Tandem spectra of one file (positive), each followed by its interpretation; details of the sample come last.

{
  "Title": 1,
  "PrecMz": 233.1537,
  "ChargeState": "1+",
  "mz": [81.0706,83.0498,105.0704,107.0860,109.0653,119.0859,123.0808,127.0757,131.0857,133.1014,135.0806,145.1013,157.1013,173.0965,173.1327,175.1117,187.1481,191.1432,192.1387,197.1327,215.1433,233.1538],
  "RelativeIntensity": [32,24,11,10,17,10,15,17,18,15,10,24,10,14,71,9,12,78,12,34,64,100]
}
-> Composition C15H21O2+; not identified further. It comes off at 4.7 min.
Annotated peaks: m/z 81.0706 C6H9+; m/z 83.0498 C5H7O+; m/z 105.0704 C8H9+; m/z 107.0860 C8H11+; m/z 109.0653 C7H9O+; m/z 119.0859 C9H11+; m/z 123.0808 C8H11O+; m/z 127.0757 C7H11O2+; m/z 131.0857 C10H11+; m/z 133.1014 C10H13+; m/z 135.0806 C9H11O+ loss of C6H10O; m/z 145.1013 C11H13+ loss of C4H8O2; m/z 157.1013 C12H13+ loss of C3H8O2; m/z 173.0965 C12H13O+ loss of C3H8O; m/z 173.1327 C13H17+ loss of C2H4O2; m/z 175.1117 C12H15O+ loss of C3H6O; m/z 187.1481 C14H19+ loss of CH2O2; m/z 191.1432 C13H19O+ loss of C2H2O; m/z 197.1327 C15H17+ loss of 2 H2O; m/z 215.1433 C15H19O+ loss of H2O; m/z 233.1538 C15H21O2+ precursor

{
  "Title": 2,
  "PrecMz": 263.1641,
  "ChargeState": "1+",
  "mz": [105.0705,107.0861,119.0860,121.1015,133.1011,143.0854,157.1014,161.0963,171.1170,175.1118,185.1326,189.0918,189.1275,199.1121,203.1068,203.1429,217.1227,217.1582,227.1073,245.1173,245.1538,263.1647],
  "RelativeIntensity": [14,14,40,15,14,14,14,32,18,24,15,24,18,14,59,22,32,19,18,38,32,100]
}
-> Composition C16H23O3+; not identified further. It comes off at 4.7 min.
Annotated peaks: m/z 105.0705 C8H9+; m/z 107.0861 C8H11+; m/z 119.0860 C9H11+; m/z 121.1015 C9H13+; m/z 133.1011 C10H13+; m/z 143.0854 C11H11+; m/z 157.1014 C12H13+; m/z 161.0963 C11H13O+; m/z 171.1170 C13H15+ loss of C3H8O3; m/z 175.1118 C12H15O+ loss of C4H8O2; m/z 185.1326 C14H17+ loss of C2H6O3; m/z 189.0918 C12H13O2+ loss of C4H10O; m/z 189.1275 C13H17O+ loss of C3H6O2; m/z 199.1121 C14H15O+ loss of C2H8O2; m/z 203.1068 C13H15O2+ loss of C3H8O; m/z 203.1429 C14H19O+ loss of C2H4O2; m/z 217.1227 C14H17O2+ loss of C2H6O; m/z 245.1538 C16H21O2+ loss of H2O; m/z 263.1647 C16H23O3+ precursor

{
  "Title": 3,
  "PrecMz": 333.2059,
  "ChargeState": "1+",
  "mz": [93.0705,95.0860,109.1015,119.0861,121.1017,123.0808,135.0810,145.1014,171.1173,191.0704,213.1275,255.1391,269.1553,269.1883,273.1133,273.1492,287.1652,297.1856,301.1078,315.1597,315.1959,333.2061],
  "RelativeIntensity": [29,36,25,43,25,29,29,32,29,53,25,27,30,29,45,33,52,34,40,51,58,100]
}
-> Composition C20H29O4+; not identified further. It comes off at 4.7 min.
Annotated peaks: m/z 93.0705 C7H9+; m/z 95.0860 C7H11+; m/z 109.1015 C8H13+; m/z 119.0861 C9H11+; m/z 121.1017 C9H13+; m/z 123.0808 C8H11O+; m/z 135.0810 C9H11O+; m/z 145.1014 C11H13+; m/z 171.1173 C13H15+; m/z 191.0704 C11H11O3+; m/z 213.1275 C15H17O+; m/z 255.1391 C17H19O2+ loss of C3H10O2; m/z 269.1553 C18H21O2+ loss of C2H8O2; m/z 273.1492 C17H21O3+ loss of C3H8O; m/z 287.1652 C18H23O3+ loss of C2H6O; m/z 297.1856 C20H25O2+ loss of 2 H2O; m/z 315.1959 C20H27O3+ loss of H2O; m/z 333.2061 C20H29O4+ precursor

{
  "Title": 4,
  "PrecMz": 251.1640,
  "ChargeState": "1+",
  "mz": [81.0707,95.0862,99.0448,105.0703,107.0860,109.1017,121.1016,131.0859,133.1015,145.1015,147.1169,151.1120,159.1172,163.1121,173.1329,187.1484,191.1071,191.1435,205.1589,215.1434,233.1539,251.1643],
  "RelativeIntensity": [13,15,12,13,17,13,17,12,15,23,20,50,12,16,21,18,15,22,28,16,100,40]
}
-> C15H23O3+; most likely C15H22O3 as [M+H]+. No structure assigned. It comes off at 4.8 min.
Annotated peaks: m/z 81.0707 C6H9+; m/z 95.0862 C7H11+; m/z 99.0448 C5H7O2+; m/z 105.0703 C8H9+; m/z 107.0860 C8H11+; m/z 109.1017 C8H13+; m/z 121.1016 C9H13+; m/z 131.0859 C10H11+; m/z 133.1015 C10H13+; m/z 145.1015 C11H13+; m/z 147.1169 C11H15+; m/z 151.1120 C10H15O+; m/z 159.1172 C12H15+ loss of C3H8O3; m/z 163.1121 C11H15O+ loss of C4H8O2; m/z 173.1329 C13H17+ loss of C2H6O3; m/z 187.1484 C14H19+ loss of CH2O2 + H2O; m/z 191.1071 C12H15O2+ loss of C3H8O; m/z 191.1435 C13H19O+ loss of C2H4O2; m/z 205.1589 C14H21O+ loss of CH2O2; m/z 215.1434 C15H19O+ loss of 2 H2O; m/z 233.1539 C15H21O2+ loss of H2O; m/z 251.1643 C15H23O3+ precursor

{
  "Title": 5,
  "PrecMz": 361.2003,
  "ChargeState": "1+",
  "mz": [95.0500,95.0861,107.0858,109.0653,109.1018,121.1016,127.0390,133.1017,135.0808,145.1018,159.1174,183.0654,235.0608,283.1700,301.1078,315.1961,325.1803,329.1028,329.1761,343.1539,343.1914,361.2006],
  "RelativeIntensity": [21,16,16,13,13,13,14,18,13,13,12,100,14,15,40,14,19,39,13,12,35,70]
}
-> Composition C21H29O5+; not identified further. It comes off at 4.8 min.
Annotated peaks: m/z 95.0500 C6H7O+; m/z 95.0861 C7H11+; m/z 107.0858 C8H11+; m/z 109.0653 C7H9O+; m/z 109.1018 C8H13+; m/z 121.1016 C9H13+; m/z 127.0390 C6H7O3+; m/z 133.1017 C10H13+; m/z 135.0808 C9H11O+; m/z 145.1018 C11H13+; m/z 159.1174 C12H15+; m/z 183.0654 C9H11O4+; m/z 235.0608 C12H11O5+; m/z 283.1700 C19H23O2+ loss of C2H6O3; m/z 315.1961 C20H27O3+ loss of CH2O2; m/z 325.1803 C21H25O3+ loss of 2 H2O; m/z 329.1761 C20H25O4+ loss of CH4O; m/z 343.1914 C21H27O4+ loss of H2O; m/z 361.2006 C21H29O5+ precursor

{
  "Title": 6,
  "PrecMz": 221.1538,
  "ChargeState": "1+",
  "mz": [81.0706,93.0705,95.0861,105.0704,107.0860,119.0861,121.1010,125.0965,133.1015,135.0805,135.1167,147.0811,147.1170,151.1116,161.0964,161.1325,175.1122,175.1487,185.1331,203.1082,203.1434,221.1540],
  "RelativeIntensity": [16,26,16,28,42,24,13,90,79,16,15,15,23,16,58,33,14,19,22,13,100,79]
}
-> Composition C14H21O2+; not identified further. It comes off at 4.8 min.
Annotated peaks: m/z 81.0706 C6H9+; m/z 93.0705 C7H9+; m/z 95.0861 C7H11+; m/z 105.0704 C8H9+; m/z 107.0860 C8H11+; m/z 119.0861 C9H11+; m/z 121.1010 C9H13+; m/z 125.0965 C8H13O+ loss of C6H8O; m/z 133.1015 C10H13+ loss of C4H8O2; m/z 135.0805 C9H11O+ loss of C5H10O; m/z 135.1167 C10H15+ loss of C4H6O2; m/z 147.0811 C10H11O+ loss of C4H10O; m/z 147.1170 C11H15+ loss of C3H6O2; m/z 151.1116 C10H15O+ loss of C4H6O; m/z 161.0964 C11H13O+ loss of C3H8O; m/z 161.1325 C12H17+ loss of C2H4O2; m/z 175.1122 C12H15O+ loss of C2H6O; m/z 175.1487 C13H19+ loss of CH2O2; m/z 185.1331 C14H17+ loss of 2 H2O; m/z 203.1434 C14H19O+ loss of H2O; m/z 221.1540 C14H21O2+ precursor

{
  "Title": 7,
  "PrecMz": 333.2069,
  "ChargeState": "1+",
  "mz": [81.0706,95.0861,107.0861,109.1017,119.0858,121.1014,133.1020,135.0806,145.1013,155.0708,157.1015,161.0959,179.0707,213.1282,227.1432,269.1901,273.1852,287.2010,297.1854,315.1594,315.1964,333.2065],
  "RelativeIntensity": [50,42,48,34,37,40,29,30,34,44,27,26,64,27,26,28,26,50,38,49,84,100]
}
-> Composition C20H29O4+; not identified further. It comes off at 4.9 min.
Annotated peaks: m/z 81.0706 C6H9+; m/z 95.0861 C7H11+; m/z 107.0861 C8H11+; m/z 109.1017 C8H13+; m/z 119.0858 C9H11+; m/z 121.1014 C9H13+; m/z 133.1020 C10H13+; m/z 135.0806 C9H11O+; m/z 145.1013 C11H13+; m/z 155.0708 C8H11O3+; m/z 157.1015 C12H13+; m/z 161.0959 C11H13O+; m/z 179.0707 C10H11O3+; m/z 213.1282 C15H17O+; m/z 227.1432 C16H19O+; m/z 269.1901 C19H25O+ loss of CH2O2 + H2O; m/z 273.1852 C18H25O2+ loss of C2H4O2; m/z 287.2010 C19H27O2+ loss of CH2O2; m/z 297.1854 C20H25O2+ loss of 2 H2O; m/z 315.1964 C20H27O3+ loss of H2O; m/z 333.2065 C20H29O4+ precursor

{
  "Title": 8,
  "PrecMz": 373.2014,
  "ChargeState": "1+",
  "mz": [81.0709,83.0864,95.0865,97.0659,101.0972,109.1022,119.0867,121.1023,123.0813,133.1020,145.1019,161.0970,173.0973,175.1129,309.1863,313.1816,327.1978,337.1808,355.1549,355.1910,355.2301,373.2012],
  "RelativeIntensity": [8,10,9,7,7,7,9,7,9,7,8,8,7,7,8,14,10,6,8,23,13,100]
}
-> Composition C22H29O5+; not identified further. It comes off at 4.9 min.
Annotated peaks: m/z 81.0709 C6H9+; m/z 83.0864 C6H11+; m/z 95.0865 C7H11+; m/z 97.0659 C6H9O+; m/z 101.0972 C6H13O+; m/z 109.1022 C8H13+; m/z 119.0867 C9H11+; m/z 121.1023 C9H13+; m/z 123.0813 C8H11O+; m/z 133.1020 C10H13+; m/z 145.1019 C11H13+; m/z 161.0970 C11H13O+; m/z 173.0973 C12H13O+; m/z 175.1129 C12H15O+; m/z 309.1863 C21H25O2+ loss of CH2O2 + H2O; m/z 313.1816 C20H25O3+ loss of C2H4O2; m/z 327.1978 C21H27O3+ loss of CH2O2; m/z 337.1808 C22H25O3+ loss of 2 H2O; m/z 355.1910 C22H27O4+ loss of H2O; m/z 373.2012 C22H29O5+ precursor

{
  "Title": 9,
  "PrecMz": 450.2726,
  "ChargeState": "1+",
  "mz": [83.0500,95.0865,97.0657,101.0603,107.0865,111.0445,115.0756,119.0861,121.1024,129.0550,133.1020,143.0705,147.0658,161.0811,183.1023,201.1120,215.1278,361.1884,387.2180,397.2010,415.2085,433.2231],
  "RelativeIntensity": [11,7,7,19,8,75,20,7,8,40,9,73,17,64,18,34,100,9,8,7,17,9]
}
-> C21H40NO9+; most likely C21H36O9 as [M+NH4]+. No structure assigned. It comes off at 4.9 min.
Annotated peaks: m/z 83.0500 C5H7O+; m/z 95.0865 C7H11+; m/z 97.0657 C6H9O+; m/z 101.0603 C5H9O2+; m/z 107.0865 C8H11+; m/z 111.0445 C6H7O2+; m/z 115.0756 C6H11O2+; m/z 119.0861 C9H11+; m/z 121.1024 C9H13+; m/z 129.0550 C6H9O3+; m/z 133.1020 C10H13+; m/z 143.0705 C7H11O3+; m/z 147.0658 C6H11O4+; m/z 161.0811 C7H13O4+; m/z 183.1023 C10H15O3+; m/z 201.1120 C10H17O4+; m/z 215.1278 C11H19O4+; m/z 361.1884 C17H29O8+ loss of C4H11NO

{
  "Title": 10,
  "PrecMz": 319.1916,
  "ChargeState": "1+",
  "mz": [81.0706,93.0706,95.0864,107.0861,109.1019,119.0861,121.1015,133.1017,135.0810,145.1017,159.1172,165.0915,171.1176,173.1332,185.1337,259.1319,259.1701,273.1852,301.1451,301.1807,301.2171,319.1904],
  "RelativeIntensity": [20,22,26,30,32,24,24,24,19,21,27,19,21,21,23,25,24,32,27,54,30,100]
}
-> Composition C19H27O4+; not identified further. It comes off at 4.9 min.
Annotated peaks: m/z 81.0706 C6H9+; m/z 93.0706 C7H9+; m/z 95.0864 C7H11+; m/z 107.0861 C8H11+; m/z 109.1019 C8H13+; m/z 119.0861 C9H11+; m/z 121.1015 C9H13+; m/z 133.1017 C10H13+; m/z 135.0810 C9H11O+; m/z 145.1017 C11H13+; m/z 159.1172 C12H15+; m/z 165.0915 C10H13O2+; m/z 171.1176 C13H15+; m/z 173.1332 C13H17+; m/z 185.1337 C14H17+; m/z 259.1701 C17H23O2+ loss of C2H4O2; m/z 273.1852 C18H25O2+ loss of CH2O2; m/z 301.1807 C19H25O3+ loss of H2O; m/z 319.1904 C19H27O4+ precursor

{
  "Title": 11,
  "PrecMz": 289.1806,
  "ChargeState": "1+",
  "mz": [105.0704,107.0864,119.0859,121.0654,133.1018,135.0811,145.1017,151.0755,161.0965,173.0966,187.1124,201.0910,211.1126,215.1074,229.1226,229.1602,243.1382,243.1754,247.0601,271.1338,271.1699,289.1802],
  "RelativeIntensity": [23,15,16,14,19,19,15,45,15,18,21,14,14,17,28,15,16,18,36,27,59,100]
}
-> Composition C18H25O3+; not identified further. It comes off at 4.9 min.
Annotated peaks: m/z 105.0704 C8H9+; m/z 107.0864 C8H11+; m/z 119.0859 C9H11+; m/z 121.0654 C8H9O+; m/z 133.1018 C10H13+; m/z 135.0811 C9H11O+; m/z 145.1017 C11H13+; m/z 151.0755 C9H11O2+; m/z 161.0965 C11H13O+; m/z 173.0966 C12H13O+; m/z 187.1124 C13H15O+; m/z 201.0910 C13H13O2+ loss of C5H12O; m/z 211.1126 C15H15O+ loss of C3H10O2; m/z 215.1074 C14H15O2+ loss of C4H10O; m/z 229.1226 C15H17O2+ loss of C3H8O; m/z 229.1602 C16H21O+ loss of C2H4O2; m/z 243.1382 C16H19O2+ loss of C2H6O; m/z 243.1754 C17H23O+ loss of CH2O2; m/z 271.1699 C18H23O2+ loss of H2O; m/z 289.1802 C18H25O3+ precursor

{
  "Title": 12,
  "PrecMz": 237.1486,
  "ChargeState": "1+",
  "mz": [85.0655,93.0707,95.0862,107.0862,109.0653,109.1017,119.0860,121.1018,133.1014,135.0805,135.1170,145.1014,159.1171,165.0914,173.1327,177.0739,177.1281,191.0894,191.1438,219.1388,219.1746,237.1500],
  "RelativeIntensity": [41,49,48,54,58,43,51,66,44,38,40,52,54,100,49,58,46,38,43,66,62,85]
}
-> C14H21O3+; most likely C14H20O3 as [M+H]+. No structure assigned. It comes off at 4.9 min.
Annotated peaks: m/z 85.0655 C5H9O+; m/z 93.0707 C7H9+; m/z 95.0862 C7H11+; m/z 107.0862 C8H11+; m/z 109.0653 C7H9O+; m/z 109.1017 C8H13+; m/z 119.0860 C9H11+; m/z 121.1018 C9H13+; m/z 133.1014 C10H13+; m/z 135.0805 C9H11O+; m/z 135.1170 C10H15+; m/z 145.1014 C11H13+ loss of C3H8O3; m/z 159.1171 C12H15+ loss of C2H6O3; m/z 165.0914 C10H13O2+ loss of C4H8O; m/z 173.1327 C13H17+ loss of CH2O2 + H2O; m/z 177.1281 C12H17O+ loss of C2H4O2; m/z 191.1438 C13H19O+ loss of CH2O2; m/z 219.1388 C14H19O2+ loss of H2O; m/z 237.1500 C14H21O3+ precursor

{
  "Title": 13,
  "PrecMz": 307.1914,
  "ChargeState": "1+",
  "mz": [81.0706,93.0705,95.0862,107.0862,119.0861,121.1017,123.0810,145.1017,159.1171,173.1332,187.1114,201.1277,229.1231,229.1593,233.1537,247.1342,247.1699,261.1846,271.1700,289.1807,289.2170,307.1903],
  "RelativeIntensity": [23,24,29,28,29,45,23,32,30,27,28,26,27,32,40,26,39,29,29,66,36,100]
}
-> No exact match. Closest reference: parthenolide, C=C1C(=O)OC2C1CCC(C)=CCCC1(C)OC21 ([M+H]+ 249.1485), shifted by +58.0419 (+C3H6O). So [M+H]+ of C18H26O4. The link is tentative. It comes off at 4.9 min.
Annotated peaks: m/z 81.0706 C6H9+; m/z 93.0705 C7H9+; m/z 95.0862 C7H11+; m/z 107.0862 C8H11+; m/z 119.0861 C9H11+; m/z 121.1017 C9H13+; m/z 123.0810 C8H11O+; m/z 145.1017 C11H13+; m/z 159.1171 C12H15+; m/z 201.1277 C14H17O+; m/z 229.1231 C15H17O2+ loss of C3H10O2; m/z 229.1593 C16H21O+ loss of C2H6O3; m/z 233.1537 C15H21O2+ loss of C3H6O2; m/z 247.1342 C15H19O3+ loss of C3H8O; m/z 247.1699 C16H23O2+ loss of C2H4O2; m/z 271.1700 C18H23O2+ loss of 2 H2O; m/z 289.1807 C18H25O3+ loss of H2O; m/z 307.1903 C18H27O4+ precursor

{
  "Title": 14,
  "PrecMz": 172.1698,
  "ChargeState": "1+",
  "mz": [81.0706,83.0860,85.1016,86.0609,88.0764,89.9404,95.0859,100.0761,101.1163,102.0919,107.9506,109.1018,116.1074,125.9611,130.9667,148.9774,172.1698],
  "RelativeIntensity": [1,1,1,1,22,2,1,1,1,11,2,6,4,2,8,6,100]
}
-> C10H22NO+; most likely C10H21NO as [M+H]+. No structure assigned. It comes off at 5.0 min.
Annotated peaks: m/z 81.0706 C6H9+ loss of C4H13NO; m/z 83.0860 C6H11+ loss of C4H11NO; m/z 88.0764 C4H10NO+ loss of C6H12; m/z 95.0859 C7H11+ loss of C3H11NO; m/z 100.0761 C5H10NO+ loss of C5H12; m/z 102.0919 C5H12NO+ loss of C5H10; m/z 109.1018 C8H13+ loss of C2H9NO; m/z 116.1074 C6H14NO+ loss of C4H8; m/z 172.1698 C10H22NO+ precursor
Candidates for C10H21NO [M+H]+, with the chance of each: Decanamide, CCCCCCCCCC(N)=O (0.12); N,N-Dimethyloctanamide, CCCCCCCC(=O)N(C)C (0.07); other (0.81)

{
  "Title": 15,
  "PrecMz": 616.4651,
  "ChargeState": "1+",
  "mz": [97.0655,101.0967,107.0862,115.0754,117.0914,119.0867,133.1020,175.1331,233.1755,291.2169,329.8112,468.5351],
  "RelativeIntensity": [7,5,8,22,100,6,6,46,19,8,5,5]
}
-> [M+NH4]+ of C30H62O11: PPG (10), CC(O)COC(C)COC(C)COC(C)COC(C)COC(C)COC(C)COC(C)COC(C)COC(C)CO, or an isomer much like it. It comes off at 5.0 min.
Annotated peaks: m/z 97.0655 C6H9O+; m/z 101.0967 C6H13O+; m/z 107.0862 C8H11+; m/z 115.0754 C6H11O2+; m/z 117.0914 C6H13O2+; m/z 119.0867 C9H11+; m/z 133.1020 C10H13+; m/z 175.1331 C9H19O3+; m/z 233.1755 C12H25O4+; m/z 291.2169 C15H31O5+
Candidates for C30H62O11 [M+NH4]+, with the chance of each: PPG (10), CC(O)COC(C)COC(C)COC(C)COC(C)COC(C)COC(C)COC(C)COC(C)COC(C)CO (0.41); CC(O)COC(C)COC(C)COC(C)COC(C)COCC(C)OCC(C)OCC(C)OCC(C)OCC(C)O (0.10); other (0.49)

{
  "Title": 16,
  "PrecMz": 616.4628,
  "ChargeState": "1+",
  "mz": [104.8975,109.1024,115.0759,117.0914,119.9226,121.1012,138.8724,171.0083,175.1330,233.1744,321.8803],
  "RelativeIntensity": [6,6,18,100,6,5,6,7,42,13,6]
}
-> [M+NH4]+ of C30H62O11: PPG (10), CC(O)COC(C)COC(C)COC(C)COC(C)COC(C)COC(C)COC(C)COC(C)COC(C)CO, or an isomer much like it. It comes off at 5.0 min.
Annotated peaks: m/z 109.1024 C8H13+; m/z 115.0759 C6H11O2+; m/z 117.0914 C6H13O2+; m/z 121.1012 C9H13+; m/z 175.1330 C9H19O3+
Candidates for C30H62O11 [M+NH4]+, with the chance of each: PPG (10), CC(O)COC(C)COC(C)COC(C)COC(C)COC(C)COC(C)COC(C)COC(C)COC(C)CO (0.40); CC(O)COC(C)COC(C)COC(C)COC(C)COCC(C)OCC(C)OCC(C)OCC(C)OCC(C)O (0.10); other (0.50)

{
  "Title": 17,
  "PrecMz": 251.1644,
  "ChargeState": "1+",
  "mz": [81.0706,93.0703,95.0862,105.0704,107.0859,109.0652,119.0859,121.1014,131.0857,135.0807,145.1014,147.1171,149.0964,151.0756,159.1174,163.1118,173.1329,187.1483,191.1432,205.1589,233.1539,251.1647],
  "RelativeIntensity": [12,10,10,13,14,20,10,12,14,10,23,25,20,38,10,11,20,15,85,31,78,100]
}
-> C15H23O3+; most likely C15H22O3 as [M+H]+. No structure assigned. It comes off at 5.0 min.
Annotated peaks: m/z 81.0706 C6H9+; m/z 93.0703 C7H9+; m/z 95.0862 C7H11+; m/z 105.0704 C8H9+; m/z 107.0859 C8H11+; m/z 109.0652 C7H9O+; m/z 119.0859 C9H11+; m/z 121.1014 C9H13+; m/z 131.0857 C10H11+; m/z 135.0807 C9H11O+; m/z 145.1014 C11H13+; m/z 147.1171 C11H15+; m/z 149.0964 C10H13O+; m/z 151.0756 C9H11O2+; m/z 159.1174 C12H15+ loss of C3H8O3; m/z 163.1118 C11H15O+ loss of C4H8O2; m/z 173.1329 C13H17+ loss of C2H6O3; m/z 187.1483 C14H19+ loss of CH2O2 + H2O; m/z 191.1432 C13H19O+ loss of C2H4O2; m/z 205.1589 C14H21O+ loss of CH2O2; m/z 233.1539 C15H21O2+ loss of H2O; m/z 251.1647 C15H23O3+ precursor

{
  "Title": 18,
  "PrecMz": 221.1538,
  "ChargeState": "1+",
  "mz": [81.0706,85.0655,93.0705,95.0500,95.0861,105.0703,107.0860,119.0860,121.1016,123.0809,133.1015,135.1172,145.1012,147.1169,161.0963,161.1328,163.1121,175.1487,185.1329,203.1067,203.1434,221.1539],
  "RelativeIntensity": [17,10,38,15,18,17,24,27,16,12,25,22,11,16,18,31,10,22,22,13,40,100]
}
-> Composition C14H21O2+; not identified further. It comes off at 5.0 min.
Annotated peaks: m/z 81.0706 C6H9+; m/z 85.0655 C5H9O+; m/z 93.0705 C7H9+; m/z 95.0500 C6H7O+; m/z 95.0861 C7H11+; m/z 105.0703 C8H9+; m/z 107.0860 C8H11+; m/z 119.0860 C9H11+; m/z 121.1016 C9H13+; m/z 123.0809 C8H11O+ loss of C6H10O; m/z 133.1015 C10H13+ loss of C4H8O2; m/z 135.1172 C10H15+ loss of C4H6O2; m/z 145.1012 C11H13+ loss of C3H8O2; m/z 147.1169 C11H15+ loss of C3H6O2; m/z 161.0963 C11H13O+ loss of C3H8O; m/z 161.1328 C12H17+ loss of C2H4O2; m/z 163.1121 C11H15O+ loss of C3H6O; m/z 175.1487 C13H19+ loss of CH2O2; m/z 185.1329 C14H17+ loss of 2 H2O; m/z 203.1434 C14H19O+ loss of H2O; m/z 221.1539 C14H21O2+ precursor

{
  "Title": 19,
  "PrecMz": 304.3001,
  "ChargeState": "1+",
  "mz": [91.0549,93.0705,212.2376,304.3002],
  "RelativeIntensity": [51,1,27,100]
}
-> Composition C21H38N+; not identified further. It comes off at 5.1 min.
Annotated peaks: m/z 91.0549 C7H7+; m/z 212.2376 C14H30N+ loss of C7H8; m/z 304.3002 C21H38N+ precursor

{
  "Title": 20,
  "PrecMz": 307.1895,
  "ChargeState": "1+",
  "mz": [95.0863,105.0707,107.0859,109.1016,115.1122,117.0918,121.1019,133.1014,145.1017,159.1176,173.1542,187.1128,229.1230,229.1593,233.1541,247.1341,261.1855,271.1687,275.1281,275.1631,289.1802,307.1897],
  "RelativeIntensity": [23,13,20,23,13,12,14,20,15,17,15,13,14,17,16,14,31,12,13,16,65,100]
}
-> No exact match. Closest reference: parthenolide, C=C1C(=O)OC2C1CCC(C)=CCCC1(C)OC21 ([M+H]+ 249.1485), shifted by +58.0419 (+C3H6O). So [M+H]+ of C18H26O4. The scaffold is a hypothesis. It comes off at 5.1 min.
Annotated peaks: m/z 95.0863 C7H11+; m/z 105.0707 C8H9+; m/z 107.0859 C8H11+; m/z 109.1016 C8H13+; m/z 121.1019 C9H13+; m/z 133.1014 C10H13+; m/z 145.1017 C11H13+; m/z 159.1176 C12H15+; m/z 187.1128 C13H15O+; m/z 229.1230 C15H17O2+ loss of C3H10O2; m/z 229.1593 C16H21O+ loss of C2H6O3; m/z 233.1541 C15H21O2+ loss of C3H6O2; m/z 247.1341 C15H19O3+ loss of C3H8O; m/z 261.1855 C17H25O2+ loss of CH2O2; m/z 289.1802 C18H25O3+ loss of H2O; m/z 307.1897 C18H27O4+ precursor

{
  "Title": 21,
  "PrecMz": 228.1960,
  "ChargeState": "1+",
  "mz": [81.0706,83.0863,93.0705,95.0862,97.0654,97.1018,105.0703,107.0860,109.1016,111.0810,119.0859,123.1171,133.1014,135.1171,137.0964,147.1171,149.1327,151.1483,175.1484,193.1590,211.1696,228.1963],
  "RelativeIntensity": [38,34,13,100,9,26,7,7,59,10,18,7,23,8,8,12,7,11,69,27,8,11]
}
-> Composition C13H26NO2+; not identified further. Likely class: Fatty Acyls. It comes off at 5.1 min.
Annotated peaks: m/z 81.0706 C6H9+; m/z 83.0863 C6H11+; m/z 93.0705 C7H9+; m/z 95.0862 C7H11+; m/z 97.0654 C6H9O+; m/z 97.1018 C7H13+; m/z 105.0703 C8H9+; m/z 107.0860 C8H11+; m/z 109.1016 C8H13+; m/z 111.0810 C7H11O+; m/z 119.0859 C9H11+; m/z 123.1171 C9H15+; m/z 133.1014 C10H13+ loss of C3H13NO2; m/z 135.1171 C10H15+ loss of C3H11NO2; m/z 147.1171 C11H15+ loss of C2H11NO2; m/z 149.1327 C11H17+ loss of C2H9NO2; m/z 151.1483 C11H19+ loss of C2H7NO2; m/z 175.1484 C13H19+ loss of 2 H2O + NH3; m/z 193.1590 C13H21O+ loss of H2O + NH3; m/z 211.1696 C13H23O2+ loss of NH3; m/z 228.1963 C13H26NO2+ precursor

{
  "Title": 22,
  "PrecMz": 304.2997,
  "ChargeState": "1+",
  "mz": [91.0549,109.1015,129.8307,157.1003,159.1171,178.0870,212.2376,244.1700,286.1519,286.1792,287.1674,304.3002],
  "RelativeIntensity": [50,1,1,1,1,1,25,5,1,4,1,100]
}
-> [M]+ of C21H38N: Benzododecinium, CCCCCCCCCCCC[N+](C)(C)Cc1ccccc1, or an isomer much like it. It comes off at 5.1 min.
Annotated peaks: m/z 91.0549 C7H7+; m/z 212.2376 C14H30N+ loss of C7H8; m/z 304.3002 C21H38N+ precursor
Candidates for C21H38N [M]+, with the chance of each: Benzododecinium, CCCCCCCCCCCC[N+](C)(C)Cc1ccccc1 (0.96); other (0.04)

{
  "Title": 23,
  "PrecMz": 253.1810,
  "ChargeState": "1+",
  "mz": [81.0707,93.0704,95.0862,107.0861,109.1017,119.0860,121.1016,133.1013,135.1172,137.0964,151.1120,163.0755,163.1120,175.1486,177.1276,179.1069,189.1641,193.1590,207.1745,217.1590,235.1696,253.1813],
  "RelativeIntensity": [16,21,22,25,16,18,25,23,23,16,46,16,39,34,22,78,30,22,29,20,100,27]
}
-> C15H25O3+; most likely C15H24O3 as [M+H]+. No structure assigned. It comes off at 5.2 min.
Annotated peaks: m/z 81.0707 C6H9+; m/z 93.0704 C7H9+; m/z 95.0862 C7H11+; m/z 107.0861 C8H11+; m/z 109.1017 C8H13+; m/z 119.0860 C9H11+; m/z 121.1016 C9H13+; m/z 133.1013 C10H13+; m/z 135.1172 C10H15+; m/z 137.0964 C9H13O+; m/z 151.1120 C10H15O+; m/z 163.1120 C11H15O+ loss of C4H10O2; m/z 175.1486 C13H19+ loss of C2H6O3; m/z 177.1276 C12H17O+ loss of C3H8O2; m/z 179.1069 C11H15O2+ loss of C4H10O; m/z 189.1641 C14H21+ loss of CH2O2 + H2O; m/z 193.1590 C13H21O+ loss of C2H4O2; m/z 207.1745 C14H23O+ loss of CH2O2; m/z 217.1590 C15H21O+ loss of 2 H2O; m/z 235.1696 C15H23O2+ loss of H2O; m/z 253.1813 C15H25O3+ precursor

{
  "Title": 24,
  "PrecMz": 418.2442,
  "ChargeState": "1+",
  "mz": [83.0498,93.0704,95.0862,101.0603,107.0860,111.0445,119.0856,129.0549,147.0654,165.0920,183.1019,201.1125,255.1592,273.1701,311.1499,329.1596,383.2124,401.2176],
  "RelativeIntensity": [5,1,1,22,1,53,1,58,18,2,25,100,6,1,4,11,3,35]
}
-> C20H32O8, [M+NH4]+: (AA-BD)2 cylic or an isomer (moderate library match). C1CCOC(=O)CCCCC(=O)OCCCCOC(=O)CCCCC(=O)OC1. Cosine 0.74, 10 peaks. It comes off at 5.3 min.
Annotated peaks: m/z 83.0498 C5H7O+; m/z 101.0603 C5H9O2+; m/z 111.0445 C6H7O2+; m/z 129.0549 C6H9O3+; m/z 147.0654 C6H11O4+; m/z 183.1019 C10H15O3+; m/z 201.1125 C10H17O4+; m/z 255.1592 C14H23O4+; m/z 401.2176 C20H33O8+ loss of NH3

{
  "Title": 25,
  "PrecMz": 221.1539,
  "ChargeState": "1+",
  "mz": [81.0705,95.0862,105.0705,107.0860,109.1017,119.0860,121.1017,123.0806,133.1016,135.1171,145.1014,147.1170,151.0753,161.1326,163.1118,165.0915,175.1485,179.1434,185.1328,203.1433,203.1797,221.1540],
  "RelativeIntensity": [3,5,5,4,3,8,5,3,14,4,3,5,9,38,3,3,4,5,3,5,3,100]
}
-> Composition C14H21O2+; not identified further. It comes off at 5.4 min.
Annotated peaks: m/z 81.0705 C6H9+; m/z 95.0862 C7H11+; m/z 105.0705 C8H9+; m/z 107.0860 C8H11+; m/z 109.1017 C8H13+; m/z 119.0860 C9H11+; m/z 121.1017 C9H13+; m/z 123.0806 C8H11O+ loss of C6H10O; m/z 133.1016 C10H13+ loss of C4H8O2; m/z 135.1171 C10H15+ loss of C4H6O2; m/z 145.1014 C11H13+ loss of C3H8O2; m/z 147.1170 C11H15+ loss of C3H6O2; m/z 151.0753 C9H11O2+ loss of C5H10; m/z 161.1326 C12H17+ loss of C2H4O2; m/z 163.1118 C11H15O+ loss of C3H6O; m/z 165.0915 C10H13O2+ loss of C4H8; m/z 175.1485 C13H19+ loss of CH2O2; m/z 179.1434 C12H19O+ loss of C2H2O; m/z 185.1328 C14H17+ loss of 2 H2O; m/z 203.1433 C14H19O+ loss of H2O; m/z 221.1540 C14H21O2+ precursor

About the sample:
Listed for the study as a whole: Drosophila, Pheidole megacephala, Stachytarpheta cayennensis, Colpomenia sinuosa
Acquired on: Q Exactive
This injection: latitude and longitude as deposited: 21.63 N, 158.05 W; method: C18 reverse phase, positive mode, Q Exactive; material: seawater dissolved organic matter; extract: methanol (100%)
Study: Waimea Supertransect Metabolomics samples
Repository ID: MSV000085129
